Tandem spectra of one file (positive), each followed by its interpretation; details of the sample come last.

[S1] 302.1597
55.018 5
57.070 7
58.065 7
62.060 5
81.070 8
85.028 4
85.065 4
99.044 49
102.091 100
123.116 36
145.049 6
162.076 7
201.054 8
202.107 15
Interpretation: Ion formula C14H24NO6+; adduct and structure open. tR 10.1 min.
Annotated peaks: 55.018 C3H3O+ | 57.070 C4H9+ | 58.065 C3H8N+ | 62.060 C2H8NO+ | 81.070 C6H9+ | 85.028 C4H5O2+ | 99.044 C5H7O2+ | 102.091 C5H12NO+ | 123.116 C9H15+ (C5H9NO6 lost) | 145.049 C6H9O4+ (C8H15NO2 lost) | 162.076 C6H12NO4+ (C8H12O2 lost) | 202.107 C9H16NO4+ (C5H8O2 lost)

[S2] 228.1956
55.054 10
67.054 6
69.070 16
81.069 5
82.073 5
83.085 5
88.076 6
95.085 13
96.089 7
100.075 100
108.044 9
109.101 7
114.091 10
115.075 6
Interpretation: Ion formula C13H26NO2+; adduct and structure open. tR 10.1 min.
Annotated peaks: 55.054 C4H7+ (C9H19NO2 lost) | 67.054 C5H7+ (C8H19NO2 lost) | 69.070 C5H9+ (C8H17NO2 lost) | 81.069 C6H9+ (C7H17NO2 lost) | 83.085 C6H11+ (C7H15NO2 lost) | 88.076 C4H10NO+ (C9H16O lost) | 95.085 C7H11+ (C6H15NO2 lost) | 100.075 C5H10NO+ (C8H16O lost) | 109.101 C8H13+ (C5H13NO2 lost) | 114.091 C6H12NO+ (C7H14O lost) | 115.075 C6H11O2+ (C7H15N lost)

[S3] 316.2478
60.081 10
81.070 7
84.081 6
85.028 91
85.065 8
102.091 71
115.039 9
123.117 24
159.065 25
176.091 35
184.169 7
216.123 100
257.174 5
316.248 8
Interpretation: [M+H]+ of CAR 10:0, C17H33NO4 (rule-based lipid annotation). tR 9.7 min.
Annotated peaks: 60.081 C3H10N+ | 81.070 C6H9+ | 84.081 C5H10N+ | 85.028 C4H5O2+ | 85.065 C5H9O+ | 102.091 C5H12NO+ | 115.039 C5H7O3+ | 123.117 C9H15+ (C8H19NO4 lost) | 159.065 C7H11O4+ (C10H23N lost) | 176.091 C7H14NO4+ (C10H20 lost) | 184.169 C11H22NO+ (C6H12O3 lost) | 216.123 C10H18NO4+ (C7H16 lost) | 257.174 C14H25O4+ (C3H9N lost) | 316.248 precursor

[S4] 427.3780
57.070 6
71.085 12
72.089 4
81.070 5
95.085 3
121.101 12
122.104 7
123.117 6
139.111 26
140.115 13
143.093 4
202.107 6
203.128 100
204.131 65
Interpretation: Likely formula C26H50O4 ([M+H]+, ion C26H51O4+). Likely class: Fatty Acyls. tR 9.8 min.
Candidates for C26H50O4 [M+H]+, with the chance of each: bis (2ethylhexyl) sebacate, CCCCC(CC)COC(=O)CCCCCCCCC(=O)OCC(CC)CCCC 30% | Dioctyl sebacate, CCCCCCCCOC(=O)CCCCCCCCC(=O)OCCCCCCCC 18% | bis(6-methylheptyl) decanedioate, CC(C)CCCCCOC(=O)CCCCCCCCC(=O)OCCCCCC(C)C 5% | bis(2-ethylhexyl) 2-ethyloctanedioate, CCCCC(CC)COC(=O)CCCCCC(CC)C(=O)OCC(CC)CCCC 4% | other 43%
Annotated peaks: 57.070 C4H9+ | 71.085 C5H11+ | 81.070 C6H9+ | 121.101 C9H13+ | 123.117 C9H15+ | 139.111 C9H15O+ | 203.128 C10H19O4+

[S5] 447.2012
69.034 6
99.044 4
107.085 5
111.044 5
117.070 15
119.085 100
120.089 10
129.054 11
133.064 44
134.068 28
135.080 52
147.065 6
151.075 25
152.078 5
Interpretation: Ion formula C24H31O8+; adduct and structure open. tR 10.0 min.
Candidates for C24H30O8 [M+H]+, with the chance of each: COc1ccc(C2OC3COC(c4ccc(C)c(C)c4)OC3C(C(O)CO)O2)cc1OC 11% | COc1ccc(C2OCC3OC(c4ccc(C)c(C)c4)OC(C(O)CO)C3O2)cc1OC 9% | other 80%
Annotated peaks: 69.034 C4H5O+ | 99.044 C5H7O2+ | 107.085 C8H11+ | 111.044 C6H7O2+ | 117.070 C9H9+ | 119.085 C9H11+ | 129.054 C6H9O3+ | 133.064 C9H9O+ | 135.080 C9H11O+ | 147.065 C6H11O4+ | 151.075 C9H11O2+

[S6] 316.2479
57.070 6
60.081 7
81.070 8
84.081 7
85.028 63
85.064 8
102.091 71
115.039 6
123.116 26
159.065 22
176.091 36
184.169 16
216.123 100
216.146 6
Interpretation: Ion formula C17H34NO4+; adduct and structure open. Likely class: Fatty Acyls. tR 10.3 min.
Annotated peaks: 57.070 C4H9+ | 60.081 C3H10N+ | 81.070 C6H9+ | 84.081 C5H10N+ | 85.028 C4H5O2+ | 85.064 C5H9O+ | 102.091 C5H12NO+ | 115.039 C5H7O3+ | 123.116 C9H15+ (C8H19NO4 lost) | 159.065 C7H11O4+ (C10H23N lost) | 176.091 C7H14NO4+ (C10H20 lost) | 184.169 C11H22NO+ (C6H12O3 lost) | 216.123 C10H18NO4+ (C7H16 lost)

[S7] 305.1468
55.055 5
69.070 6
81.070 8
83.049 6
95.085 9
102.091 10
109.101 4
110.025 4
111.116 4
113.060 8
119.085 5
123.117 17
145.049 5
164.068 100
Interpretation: Ion formula C14H22N2NaO4+; adduct and structure open. tR 9.7 min.
Annotated peaks: 55.055 C4H7+ | 69.070 C5H9+ | 81.070 C6H9+ | 83.049 C5H7O+ | 95.085 C7H11+ | 102.091 C5H12NO+ | 109.101 C8H13+ (C6H9N2NaO4 lost) | 111.116 C8H15+ (C6H7N2NaO4 lost) | 113.060 C6H9O2+ (C8H13N2NaO2 lost) | 119.085 C9H11+ (C5H11N2NaO4 lost) | 123.117 C9H15+ (C5H7N2NaO4 lost) | 145.049 C6H9O4+ (C8H13N2Na lost) | 164.068 C7H11NNaO2+ (C7H11NO2 lost)

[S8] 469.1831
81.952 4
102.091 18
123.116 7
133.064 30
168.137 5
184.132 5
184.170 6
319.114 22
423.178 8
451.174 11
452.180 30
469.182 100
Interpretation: Ion formula C24H30NaO8+; adduct and structure open. This ion alone may not settle the call. tR 10.1 min.
Annotated peaks: 123.116 C9H15+ | 133.064 C9H9O+ | 319.114 C15H20NaO6+ (C9H10O2 lost) | 452.180 C24H29NaO7+• | 469.182 precursor

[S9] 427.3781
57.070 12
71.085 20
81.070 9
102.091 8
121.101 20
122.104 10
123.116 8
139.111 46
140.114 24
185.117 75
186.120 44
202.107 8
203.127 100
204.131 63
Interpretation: Likely formula C26H50O4 ([M+H]+, ion C26H51O4+). Likely class: Fatty Acyls. tR 10.0 min.
Candidates for C26H50O4 [M+H]+, with the chance of each: bis (2ethylhexyl) sebacate, CCCCC(CC)COC(=O)CCCCCCCCC(=O)OCC(CC)CCCC 10% | Dioctyl sebacate, CCCCCCCCOC(=O)CCCCCCCCC(=O)OCCCCCCCC 10% | bis(6-methylheptyl) decanedioate, CC(C)CCCCCOC(=O)CCCCCCCCC(=O)OCCCCCC(C)C 3% | other 77%
Annotated peaks: 57.070 C4H9+ | 71.085 C5H11+ | 81.070 C6H9+ | 121.101 C9H13+ | 123.116 C9H15+ | 139.111 C9H15O+ | 185.117 C10H17O3+ | 203.127 C10H19O4+

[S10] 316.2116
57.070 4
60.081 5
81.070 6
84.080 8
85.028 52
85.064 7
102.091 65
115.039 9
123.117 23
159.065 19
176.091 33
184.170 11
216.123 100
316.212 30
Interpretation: Level 3: CAR 9:1;O | C16H29NO5 | [M+H]+. tR 10.2 min.
Annotated peaks: 60.081 C3H10N+ | 81.070 C6H9+ | 84.080 C5H10N+ | 85.028 C4H5O2+ | 85.064 C5H9O+ | 102.091 C5H12NO+ | 115.039 C5H7O3+ | 123.117 C9H15+ (C7H15NO5 lost) | 159.065 C7H11O4+ (C9H19NO lost) | 176.091 C7H14NO4+ (C9H16O lost) | 184.170 C11H22NO+ (C5H8O4 lost) | 216.123 C10H18NO4+ (C6H12O lost) | 316.212 precursor

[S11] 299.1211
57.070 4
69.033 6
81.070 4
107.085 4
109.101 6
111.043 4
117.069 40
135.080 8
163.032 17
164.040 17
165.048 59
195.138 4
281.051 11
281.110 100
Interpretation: Likely formula C17H18N2OS ([M+H]+, ion C17H19N2OS+). Likely class: Benzimidazoles. tR 10.2 min.
Candidates for C17H18N2OS [M+H]+, with the chance of each: Cc1ccc2nc(SCC(C)(O)c3ccccc3)[nH]c2c1 23% | other 77%
Annotated peaks: 57.070 C4H9+ | 69.033 C4H5O+ | 81.070 C6H9+ | 107.085 C8H11+ (C9H8N2OS lost) | 109.101 C8H13+ (C9H6N2OS lost) | 117.069 C9H9+ (C8H10N2OS lost) | 135.080 C9H11O+ (C8H8N2S lost) | 163.032 C8H7N2S+ (C9H12O lost) | 164.040 C8H8N2S+• | 165.048 C8H9N2S+ (C9H10O lost) | 281.110 C17H17N2S+ (H2O lost)

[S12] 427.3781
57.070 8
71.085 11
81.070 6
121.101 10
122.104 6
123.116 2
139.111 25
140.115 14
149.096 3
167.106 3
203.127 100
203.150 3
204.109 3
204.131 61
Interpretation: Likely formula C26H50O4 ([M+H]+, ion C26H51O4+). Likely class: Fatty Acyls. tR 10.2 min.
Candidates for C26H50O4 [M+H]+, with the chance of each: bis (2ethylhexyl) sebacate, CCCCC(CC)COC(=O)CCCCCCCCC(=O)OCC(CC)CCCC 30% | Dioctyl sebacate, CCCCCCCCOC(=O)CCCCCCCCC(=O)OCCCCCCCC 18% | bis(6-methylheptyl) decanedioate, CC(C)CCCCCOC(=O)CCCCCCCCC(=O)OCCCCCC(C)C 5% | bis(2-ethylhexyl) 2-ethyloctanedioate, CCCCC(CC)COC(=O)CCCCCC(CC)C(=O)OCC(CC)CCCC 4% | other 43%
Annotated peaks: 57.070 C4H9+ | 71.085 C5H11+ | 81.070 C6H9+ | 121.101 C9H13+ | 139.111 C9H15O+ | 203.127 C10H19O4+

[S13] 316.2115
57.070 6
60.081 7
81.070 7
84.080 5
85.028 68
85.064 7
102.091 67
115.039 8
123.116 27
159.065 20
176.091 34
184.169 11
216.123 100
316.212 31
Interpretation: CAR 9:1;O, C16H29NO5, [M+H]+; acylcarnitine by its class-specific fragments. tR 9.9 min.
Annotated peaks: 57.070 C4H9+ | 60.081 C3H10N+ | 81.070 C6H9+ | 84.080 C5H10N+ | 85.028 C4H5O2+ | 85.064 C5H9O+ | 102.091 C5H12NO+ | 115.039 C5H7O3+ | 123.116 C9H15+ (C7H15NO5 lost) | 159.065 C7H11O4+ (C9H19NO lost) | 176.091 C7H14NO4+ (C9H16O lost) | 184.169 C11H22NO+ (C5H8O4 lost) | 216.123 C10H18NO4+ (C6H12O lost) | 316.212 precursor

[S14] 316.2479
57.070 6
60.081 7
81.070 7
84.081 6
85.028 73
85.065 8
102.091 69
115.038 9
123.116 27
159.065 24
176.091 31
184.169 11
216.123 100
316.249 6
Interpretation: Fragments are those of a acylcarnitine. Mass fits CAR 10:0, C17H33NO4, as [M+H]+. tR 9.9 min.
Annotated peaks: 57.070 C4H9+ | 60.081 C3H10N+ | 81.070 C6H9+ | 84.081 C5H10N+ | 85.028 C4H5O2+ | 85.065 C5H9O+ | 102.091 C5H12NO+ | 115.038 C5H7O3+ | 123.116 C9H15+ (C8H19NO4 lost) | 159.065 C7H11O4+ (C10H23N lost) | 176.091 C7H14NO4+ (C10H20 lost) | 184.169 C11H22NO+ (C6H12O3 lost) | 216.123 C10H18NO4+ (C7H16 lost) | 316.249 precursor

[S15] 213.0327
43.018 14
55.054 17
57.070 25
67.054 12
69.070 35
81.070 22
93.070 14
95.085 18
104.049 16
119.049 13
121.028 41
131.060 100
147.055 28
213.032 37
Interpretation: Likely formula C8H8N2O3S ([M+H]+, ion C8H9N2O3S+). tR 9.9 min.
Candidates for C8H8N2O3S [M+H]+, with the chance of each: 6-methyl-1H-benzimidazole-2-sulfonic acid, Cc1ccc2nc(S(=O)(=O)O)[nH]c2c1 11% | 4-methyl-1H-benzimidazole-2-sulfonic acid, Cc1cccc2[nH]c(S(=O)(=O)O)nc12 5% | other 84%
Annotated peaks: 43.018 C2H3O+ (C6H6N2O2S lost) | 55.054 C4H7+ (C4H2N2O3S lost) | 67.054 C5H7+ (C3H2N2O3S lost) | 69.070 C5H9+ (C3N2O3S lost) | 81.070 C6H9+ (C2N2O3S lost) | 93.070 C7H9+ (CN2O3S lost) | 104.049 C7H6N+ (CH3NO3S lost) | 119.049 C8H7O+ (H2N2O2S lost) | 121.028 C7H5O2+ (CH4N2OS lost) | 131.060 C8H7N2+ (H2O3S lost) | 147.055 C8H7N2O+ (H2O2S lost) | 213.032 precursor

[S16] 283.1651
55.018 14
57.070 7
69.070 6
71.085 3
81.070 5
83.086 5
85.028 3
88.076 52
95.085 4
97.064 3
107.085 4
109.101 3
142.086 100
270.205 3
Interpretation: Tentative composition C14H23N2O4+. tR 10.3 min.
Annotated peaks: 55.018 C3H3O+ | 57.070 C4H9+ | 69.070 C5H9+ | 81.070 C6H9+ | 83.086 C6H11+ | 88.076 C4H10NO+ (C10H13NO3 lost) | 107.085 C8H11+ (C6H12N2O4 lost) | 142.086 C7H12NO2+ (C7H11NO2 lost)

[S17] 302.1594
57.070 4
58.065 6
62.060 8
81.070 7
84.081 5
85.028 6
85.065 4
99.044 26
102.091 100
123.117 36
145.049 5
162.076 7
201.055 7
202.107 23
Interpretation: Ion formula C14H24NO6+; adduct and structure open. tR 9.9 min.
Annotated peaks: 57.070 C4H9+ | 58.065 C3H8N+ | 62.060 C2H8NO+ | 81.070 C6H9+ | 84.081 C5H10N+ | 85.028 C4H5O2+ | 85.065 C5H9O+ | 99.044 C5H7O2+ | 102.091 C5H12NO+ | 123.117 C9H15+ (C5H9NO6 lost) | 145.049 C6H9O4+ (C8H15NO2 lost) | 162.076 C6H12NO4+ (C8H12O2 lost) | 202.107 C9H16NO4+ (C5H8O2 lost)

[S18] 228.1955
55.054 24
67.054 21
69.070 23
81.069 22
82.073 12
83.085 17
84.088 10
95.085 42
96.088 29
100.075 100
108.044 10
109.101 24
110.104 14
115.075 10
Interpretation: Ion formula C13H26NO2+; adduct and structure open. tR 9.9 min.
Annotated peaks: 55.054 C4H7+ (C9H19NO2 lost) | 67.054 C5H7+ (C8H19NO2 lost) | 69.070 C5H9+ (C8H17NO2 lost) | 81.069 C6H9+ (C7H17NO2 lost) | 83.085 C6H11+ (C7H15NO2 lost) | 95.085 C7H11+ (C6H15NO2 lost) | 100.075 C5H10NO+ (C8H16O lost) | 109.101 C8H13+ (C5H13NO2 lost) | 115.075 C6H11O2+ (C7H15N lost)

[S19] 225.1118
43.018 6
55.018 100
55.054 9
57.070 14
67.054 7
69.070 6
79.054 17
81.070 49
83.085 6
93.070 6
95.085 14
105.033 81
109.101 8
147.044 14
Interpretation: Ion formula C12H17O4+; adduct and structure open. tR 9.8 min.
Annotated peaks: 43.018 C2H3O+ (C10H14O3 lost) | 55.018 C3H3O+ (C9H14O3 lost) | 55.054 C4H7+ (C8H10O4 lost) | 57.070 C4H9+ (C8H8O4 lost) | 67.054 C5H7+ (C7H10O4 lost) | 69.070 C5H9+ (C7H8O4 lost) | 79.054 C6H7+ (C6H10O4 lost) | 81.070 C6H9+ (C6H8O4 lost) | 83.085 C6H11+ (C6H6O4 lost) | 93.070 C7H9+ (C5H8O4 lost) | 95.085 C7H11+ (C5H6O4 lost) | 105.033 C7H5O+ (C5H12O3 lost) | 109.101 C8H13+ (C4H4O4 lost) | 147.044 C9H7O2+ (C3H10O2 lost)

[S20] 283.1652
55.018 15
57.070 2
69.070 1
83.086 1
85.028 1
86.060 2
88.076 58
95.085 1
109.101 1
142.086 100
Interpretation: Tentative composition C14H23N2O4+. tR 10.1 min.
Annotated peaks: 55.018 C3H3O+ | 88.076 C4H10NO+ (C10H13NO3 lost) | 142.086 C7H12NO2+ (C7H11NO2 lost)

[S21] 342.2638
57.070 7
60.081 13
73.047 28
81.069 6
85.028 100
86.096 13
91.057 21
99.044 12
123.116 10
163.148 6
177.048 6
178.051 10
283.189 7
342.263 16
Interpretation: acylcarnitine; CAR 12:1; C19H35NO4; [M+H]+. tR 10.2 min.
Annotated peaks: 57.070 C4H9+ | 60.081 C3H10N+ | 81.069 C6H9+ | 85.028 C4H5O2+ | 86.096 C5H12N+ | 99.044 C5H7O2+ | 123.116 C9H15+ | 163.148 C12H19+ (C7H17NO4 lost) | 283.189 C16H27O4+ (C3H9N lost) | 342.263 precursor

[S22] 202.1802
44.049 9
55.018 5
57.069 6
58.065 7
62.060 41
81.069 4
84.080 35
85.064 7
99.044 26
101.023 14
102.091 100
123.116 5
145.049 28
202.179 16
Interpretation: Formula C11H23NO2, ion [M+H]+. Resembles 4-Hydroxy-1-(2-hydroxyethyl)-2,2,6,6-tetramethylpiperidine (C(CO)N1C(C)(C)CC(O)CC1(C)C) but not peak for peak; possibly an isomer. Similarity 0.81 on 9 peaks. tR 9.9 min.
Annotated peaks: 44.049 C2H6N+ (C9H18O2 lost) | 57.069 C4H9+ (C7H15NO2 lost) | 58.065 C3H8N+ (C8H16O2 lost) | 62.060 C2H8NO+ (C9H16O lost) | 81.069 C6H9+ (C5H15NO2 lost) | 84.080 C5H10N+ (C6H14O2 lost) | 85.064 C5H9O+ (C6H15NO lost) | 102.091 C5H12NO+ (C6H12O lost) | 123.116 C9H15+ (C2H9NO2 lost) | 202.179 precursor

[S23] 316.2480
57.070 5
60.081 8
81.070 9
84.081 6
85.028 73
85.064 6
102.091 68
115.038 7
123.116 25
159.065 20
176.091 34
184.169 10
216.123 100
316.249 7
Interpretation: Lipid: CAR 10:0 (C17H33NO4, [M+H]+). Branching and the place of the chain on the backbone are not determined. tR 10.1 min.
Annotated peaks: 57.070 C4H9+ | 60.081 C3H10N+ | 81.070 C6H9+ | 84.081 C5H10N+ | 85.028 C4H5O2+ | 85.064 C5H9O+ | 102.091 C5H12NO+ | 115.038 C5H7O3+ | 123.116 C9H15+ (C8H19NO4 lost) | 159.065 C7H11O4+ (C10H23N lost) | 176.091 C7H14NO4+ (C10H20 lost) | 184.169 C11H22NO+ (C6H12O3 lost) | 216.123 C10H18NO4+ (C7H16 lost) | 316.249 precursor

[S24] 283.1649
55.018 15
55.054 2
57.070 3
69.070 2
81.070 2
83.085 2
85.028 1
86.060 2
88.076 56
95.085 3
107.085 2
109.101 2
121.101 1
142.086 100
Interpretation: Tentative composition C14H23N2O4+. tR 9.9 min.
Annotated peaks: 55.018 C3H3O+ | 88.076 C4H10NO+ (C10H13NO3 lost) | 142.086 C7H12NO2+ (C7H11NO2 lost)

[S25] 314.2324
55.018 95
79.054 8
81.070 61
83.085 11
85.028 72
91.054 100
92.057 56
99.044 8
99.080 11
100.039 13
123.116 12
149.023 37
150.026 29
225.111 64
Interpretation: Level 3: CAR 10:1 | C17H31NO4 | [M+H]+. tR 10.0 min.
Annotated peaks: 55.018 C3H3O+ | 79.054 C6H7+ | 81.070 C6H9+ | 83.085 C6H11+ | 85.028 C4H5O2+ | 91.054 C7H7+ | 99.044 C5H7O2+ | 99.080 C6H11O+ | 100.039 C4H6NO2+ | 123.116 C9H15+ (C8H17NO4 lost)

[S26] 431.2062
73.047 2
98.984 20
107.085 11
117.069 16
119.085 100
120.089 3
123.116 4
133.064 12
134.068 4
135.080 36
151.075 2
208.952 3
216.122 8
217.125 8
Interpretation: Ion formula C24H31O7+; adduct and structure open. tR 10.0 min.
Annotated peaks: 107.085 C8H11+ | 117.069 C9H9+ | 119.085 C9H11+ | 133.064 C9H9O+ | 135.080 C9H11O+

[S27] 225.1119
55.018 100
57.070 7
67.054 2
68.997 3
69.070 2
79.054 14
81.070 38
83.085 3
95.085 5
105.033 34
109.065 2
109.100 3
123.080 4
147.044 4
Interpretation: Likely formula C12H16O4 ([M+H]+, ion C12H17O4+). tR 10.2 min.
Candidates for C12H16O4 [M+H]+, with the chance of each: (2-prop-2-enoyloxycyclohexyl) prop-2-enoate, C=CC(=O)OC1CCCCC1OC(=O)C=C 8% | (4-prop-2-enoyloxycyclohexyl) prop-2-enoate, C=CC(=O)OC1CCC(OC(=O)C=C)CC1 8% | (3-prop-2-enoyloxycyclohexyl) prop-2-enoate, C=CC(=O)OC1CCCC(OC(=O)C=C)C1 3% | other 81%
Annotated peaks: 55.018 C3H3O+ (C9H14O3 lost) | 57.070 C4H9+ (C8H8O4 lost) | 79.054 C6H7+ (C6H10O4 lost) | 81.070 C6H9+ (C6H8O4 lost) | 95.085 C7H11+ (C5H6O4 lost) | 105.033 C7H5O+ (C5H12O3 lost) | 147.044 C9H7O2+ (C3H10O2 lost)

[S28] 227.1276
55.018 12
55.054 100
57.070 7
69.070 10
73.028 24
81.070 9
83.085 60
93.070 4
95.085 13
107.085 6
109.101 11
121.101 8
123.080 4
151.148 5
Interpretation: Likely formula C12H18O4 ([M+H]+, ion C12H19O4+). tR 9.9 min.
Candidates for C12H18O4 [M+H]+, with the chance of each: 1,6-Bis(acryloyloxy)hexane, C=CC(=O)OCCCCCCOC(=O)C=C 46% | (3-methyl-5-prop-2-enoyloxypentyl) prop-2-enoate, C=CC(=O)OCCC(C)CCOC(=O)C=C 7% | 2-prop-2-enoyloxyhexyl prop-2-enoate, C=CC(=O)OCC(CCCC)OC(=O)C=C 4% | 5-prop-2-enoyloxyhexyl prop-2-enoate, C=CC(=O)OCCCCC(C)OC(=O)C=C 4% | other 39%
Annotated peaks: 55.018 C3H3O+ (C9H16O3 lost) | 55.054 C4H7+ (C8H12O4 lost) | 57.070 C4H9+ (C8H10O4 lost) | 69.070 C5H9+ (C7H10O4 lost) | 73.028 C3H5O2+ (C9H14O2 lost) | 81.070 C6H9+ (C6H10O4 lost) | 83.085 C6H11+ (C6H8O4 lost) | 93.070 C7H9+ (C5H10O4 lost) | 95.085 C7H11+ (C5H8O4 lost) | 107.085 C8H11+ (C4H8O4 lost) | 109.101 C8H13+ (C4H6O4 lost) | 121.101 C9H13+ (C3H6O4 lost) | 123.080 C8H11O+ (C4H8O3 lost)

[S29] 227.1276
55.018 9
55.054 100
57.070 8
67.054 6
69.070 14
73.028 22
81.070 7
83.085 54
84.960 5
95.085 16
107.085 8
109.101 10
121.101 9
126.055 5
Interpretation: Likely formula C12H18O4 ([M+H]+, ion C12H19O4+). tR 10.1 min.
Candidates for C12H18O4 [M+H]+, with the chance of each: 1,6-Bis(acryloyloxy)hexane, C=CC(=O)OCCCCCCOC(=O)C=C 46% | (3-methyl-5-prop-2-enoyloxypentyl) prop-2-enoate, C=CC(=O)OCCC(C)CCOC(=O)C=C 7% | 2-prop-2-enoyloxyhexyl prop-2-enoate, C=CC(=O)OCC(CCCC)OC(=O)C=C 4% | 5-prop-2-enoyloxyhexyl prop-2-enoate, C=CC(=O)OCCCCC(C)OC(=O)C=C 4% | other 39%
Annotated peaks: 55.018 C3H3O+ (C9H16O3 lost) | 55.054 C4H7+ (C8H12O4 lost) | 57.070 C4H9+ (C8H10O4 lost) | 67.054 C5H7+ (C7H12O4 lost) | 69.070 C5H9+ (C7H10O4 lost) | 73.028 C3H5O2+ (C9H14O2 lost) | 81.070 C6H9+ (C6H10O4 lost) | 83.085 C6H11+ (C6H8O4 lost) | 95.085 C7H11+ (C5H8O4 lost) | 107.085 C8H11+ (C4H8O4 lost) | 109.101 C8H13+ (C4H6O4 lost) | 121.101 C9H13+ (C3H6O4 lost)

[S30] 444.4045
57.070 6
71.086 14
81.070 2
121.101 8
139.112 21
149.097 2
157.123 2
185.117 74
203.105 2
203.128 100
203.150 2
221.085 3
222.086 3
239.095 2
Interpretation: Likely formula C26H50O4 ([M+NH4]+, ion C26H54NO4+). Likely class: Fatty Acyls. tR 10.2 min.
Candidates for C26H50O4 [M+NH4]+, with the chance of each: bis (2ethylhexyl) sebacate, CCCCC(CC)COC(=O)CCCCCCCCC(=O)OCC(CC)CCCC 22% | Dioctyl sebacate, CCCCCCCCOC(=O)CCCCCCCCC(=O)OCCCCCCCC 8% | other 70%
Annotated peaks: 57.070 C4H9+ | 71.086 C5H11+ | 121.101 C9H13+ | 139.112 C9H15O+ | 185.117 C10H17O3+ | 203.128 C10H19O4+

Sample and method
Sample origin: Homo sapiens
MS platform: Orbitrap Eclipse
Material: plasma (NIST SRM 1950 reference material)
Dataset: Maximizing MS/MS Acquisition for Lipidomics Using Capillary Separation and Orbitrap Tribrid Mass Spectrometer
